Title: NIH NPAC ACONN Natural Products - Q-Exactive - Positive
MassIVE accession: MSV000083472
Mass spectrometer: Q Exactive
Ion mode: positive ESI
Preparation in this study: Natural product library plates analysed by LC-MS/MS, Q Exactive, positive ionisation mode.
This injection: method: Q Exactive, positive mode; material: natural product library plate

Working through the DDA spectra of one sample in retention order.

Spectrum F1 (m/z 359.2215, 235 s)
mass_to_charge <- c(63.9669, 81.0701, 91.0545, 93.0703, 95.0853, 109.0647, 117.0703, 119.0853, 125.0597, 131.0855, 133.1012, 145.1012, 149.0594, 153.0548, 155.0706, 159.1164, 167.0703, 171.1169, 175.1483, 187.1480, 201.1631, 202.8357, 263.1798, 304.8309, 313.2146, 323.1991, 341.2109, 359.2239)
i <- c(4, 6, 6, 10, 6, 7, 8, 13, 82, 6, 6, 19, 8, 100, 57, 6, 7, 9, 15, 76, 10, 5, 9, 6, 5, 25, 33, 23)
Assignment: Composition C22H31O4+; not identified further. Class: Prenol lipids.
Assigned peaks: 359.2239 precursor; 341.2109 C22H29O3+ (H2O lost); 263.1798 C20H23+ (C2H8O4 lost); 201.1631 C15H21+; 187.1480 C14H19+; 175.1483 C13H19+; 171.1169 C13H15+; 167.0703 C9H11O3+; 159.1164 C12H15+; 155.0706 C8H11O3+; 153.0548 C8H9O3+; 149.0594 C9H9O2+; 145.1012 C11H13+; 133.1012 C10H13+; 131.0855 C10H11+; 125.0597 C7H9O2+; 119.0853 C9H11+; 117.0703 C9H9+; 109.0647 C7H9O+; 95.0853 C7H11+; 93.0703 C7H9+; 91.0545 C7H7+; 81.0701 C6H9+

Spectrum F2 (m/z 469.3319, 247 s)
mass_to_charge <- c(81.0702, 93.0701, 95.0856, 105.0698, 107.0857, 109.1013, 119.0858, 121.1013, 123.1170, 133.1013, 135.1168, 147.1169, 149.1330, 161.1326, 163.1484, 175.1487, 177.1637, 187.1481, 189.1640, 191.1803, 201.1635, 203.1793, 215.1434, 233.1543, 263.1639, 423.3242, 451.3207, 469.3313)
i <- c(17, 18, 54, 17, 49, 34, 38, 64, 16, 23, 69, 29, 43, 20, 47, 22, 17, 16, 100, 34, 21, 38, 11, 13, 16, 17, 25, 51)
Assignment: Likely formula C30H44O4 ([M+H]+, ion C30H45O4+). Class: Prenol lipids.
Assigned peaks: 469.3313 precursor; 451.3207 C30H43O3+ (H2O lost); 263.1639 C16H23O3+; 233.1543 C15H21O2+; 215.1434 C15H19O+; 203.1793 C15H23+; 201.1635 C15H21+; 191.1803 C14H23+; 189.1640 C14H21+; 187.1481 C14H19+; 177.1637 C13H21+; 175.1487 C13H19+; 163.1484 C12H19+; 161.1326 C12H17+; 149.1330 C11H17+; 147.1169 C11H15+; 135.1168 C10H15+; 133.1013 C10H13+; 123.1170 C9H15+; 121.1013 C9H13+; 119.0858 C9H11+; 109.1013 C8H13+; 107.0857 C8H11+; 105.0698 C8H9+; 95.0856 C7H11+; 93.0701 C7H9+; 81.0702 C6H9+

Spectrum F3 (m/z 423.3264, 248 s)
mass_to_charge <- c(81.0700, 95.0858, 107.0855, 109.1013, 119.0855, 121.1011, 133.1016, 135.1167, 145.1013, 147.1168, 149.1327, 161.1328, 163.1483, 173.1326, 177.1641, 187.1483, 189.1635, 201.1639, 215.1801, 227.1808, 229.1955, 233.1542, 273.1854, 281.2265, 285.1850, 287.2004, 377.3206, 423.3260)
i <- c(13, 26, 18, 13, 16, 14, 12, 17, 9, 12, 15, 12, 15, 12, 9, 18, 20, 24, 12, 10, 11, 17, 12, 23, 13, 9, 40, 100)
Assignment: Composition C29H43O2+; not identified further. Co-elutes with F2, which gives this ion as a fragment: possibly formed in the source.
Assigned peaks: 423.3260 precursor; 377.3206 C28H41+ (CH2O2 lost); 287.2004 C19H27O2+; 285.1850 C19H25O2+; 281.2265 C21H29+; 273.1854 C18H25O2+; 233.1542 C15H21O2+; 229.1955 C17H25+; 215.1801 C16H23+; 201.1639 C15H21+; 189.1635 C14H21+; 187.1483 C14H19+; 177.1641 C13H21+; 173.1326 C13H17+; 163.1483 C12H19+; 161.1328 C12H17+; 149.1327 C11H17+; 147.1168 C11H15+; 145.1013 C11H13+; 135.1167 C10H15+; 133.1016 C10H13+; 121.1011 C9H13+; 119.0855 C9H11+; 109.1013 C8H13+; 107.0855 C8H11+; 95.0858 C7H11+; 81.0700 C6H9+

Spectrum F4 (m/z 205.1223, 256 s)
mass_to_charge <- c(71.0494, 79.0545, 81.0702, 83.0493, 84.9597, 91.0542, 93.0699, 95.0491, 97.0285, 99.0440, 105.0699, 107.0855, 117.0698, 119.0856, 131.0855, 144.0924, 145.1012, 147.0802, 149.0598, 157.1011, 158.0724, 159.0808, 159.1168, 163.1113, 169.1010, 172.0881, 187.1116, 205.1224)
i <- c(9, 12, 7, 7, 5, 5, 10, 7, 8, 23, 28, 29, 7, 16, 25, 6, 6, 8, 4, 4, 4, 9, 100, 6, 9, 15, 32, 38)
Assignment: Composition C13H17O2+; not identified further.
Assigned peaks: 205.1224 precursor; 187.1116 C13H15O+ (H2O lost); 172.0881 C12H12O+•; 169.1010 C13H13+ (2 H2O lost); 163.1113 C11H15O+ (C2H2O lost); 159.1168 C12H15+ (CH2O2 lost); 159.0808 C11H11O+ (C2H6O lost); 147.0802 C10H11O+ (C3H6O lost); 145.1012 C11H13+ (C2H4O2 lost); 131.0855 C10H11+ (C3H6O2 lost); 119.0856 C9H11+ (C4H6O2 lost); 117.0698 C9H9+ (C4H8O2 lost); 107.0855 C8H11+ (C5H6O2 lost); 105.0699 C8H9+; 99.0440 C5H7O2+; 97.0285 C5H5O2+; 95.0491 C6H7O+; 93.0699 C7H9+; 91.0542 C7H7+; 83.0493 C5H7O+; 81.0702 C6H9+; 79.0545 C6H7+; 71.0494 C4H7O+

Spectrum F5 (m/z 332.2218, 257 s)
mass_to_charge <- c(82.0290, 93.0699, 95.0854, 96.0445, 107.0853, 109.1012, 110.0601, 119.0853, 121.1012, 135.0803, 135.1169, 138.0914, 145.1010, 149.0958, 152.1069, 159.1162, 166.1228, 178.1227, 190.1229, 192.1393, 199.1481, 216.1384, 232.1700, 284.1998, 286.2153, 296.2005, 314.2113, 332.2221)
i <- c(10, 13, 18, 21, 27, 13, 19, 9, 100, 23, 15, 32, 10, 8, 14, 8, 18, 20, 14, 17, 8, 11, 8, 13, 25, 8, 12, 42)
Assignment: Composition C20H30NO3+; not identified further. Class: Prenol lipids.
Assigned peaks: 332.2221 precursor; 314.2113 C20H28NO2+ (H2O lost); 296.2005 C20H26NO+ (2 H2O lost); 232.1700 C15H22NO+; 216.1384 C14H18NO+; 199.1481 C15H19+; 192.1393 C12H18NO+; 190.1229 C12H16NO+; 178.1227 C11H16NO+; 166.1228 C10H16NO+; 159.1162 C12H15+; 152.1069 C9H14NO+; 149.0958 C10H13O+; 145.1010 C11H13+; 138.0914 C8H12NO+; 135.1169 C10H15+; 135.0803 C9H11O+; 121.1012 C9H13+; 119.0853 C9H11+; 110.0601 C6H8NO+; 109.1012 C8H13+; 107.0853 C8H11+; 96.0445 C5H6NO+; 95.0854 C7H11+; 93.0699 C7H9+; 82.0290 C4H4NO+
